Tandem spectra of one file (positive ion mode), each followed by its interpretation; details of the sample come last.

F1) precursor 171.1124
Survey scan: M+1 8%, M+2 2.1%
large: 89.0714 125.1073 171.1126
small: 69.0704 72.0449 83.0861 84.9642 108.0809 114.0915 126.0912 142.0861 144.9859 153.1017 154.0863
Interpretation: Fragment formulas: 125.1073 C7H13N2+, 89.0714 C3H9N2O+, 72.0449 C3H6NO+. The ion is C8H15N2O2+. It comes off at 21.5 min. Collision energy 35.
Possible structures for C8H14N2O2 [M+H]+ (probability): 1,5-diazecane-2,6-dione, O=C1CCCCNC(=O)CCN1: 0.10; not listed: 0.90

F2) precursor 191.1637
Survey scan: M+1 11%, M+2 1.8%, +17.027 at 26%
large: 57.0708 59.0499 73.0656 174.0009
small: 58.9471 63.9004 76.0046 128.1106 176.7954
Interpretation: Ion C10H23O3+, likely [M+H]+ of C10H22O3; structure open. It comes off at 21.5 min. Collision energy 35.

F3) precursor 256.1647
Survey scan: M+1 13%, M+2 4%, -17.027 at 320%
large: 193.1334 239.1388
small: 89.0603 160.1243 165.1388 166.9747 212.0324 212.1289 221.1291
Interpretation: Fragment formulas: 239.1388 C12H19N2O3+, 221.1291 C12H17N2O2+, 212.1289 C11H18NO3+, 193.1334 C11H17N2O+, 165.1388 C10H17N2+. Ion C12H22N3O3+, likely [M+NH4]+ of C12H18N2O3; structure open. It comes off at 21.5 min. Collision energy 35.

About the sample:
Source: Mus musculus
MS platform: Thermo Q Exactive Orbitrap
Treatment: 13C-glucose infusion of dam for 3 hours
Time: embryonic day 12
Health: normal pregnancy (euglycemic)
Material: maternal serum
Genotype: wild type dam
Dataset: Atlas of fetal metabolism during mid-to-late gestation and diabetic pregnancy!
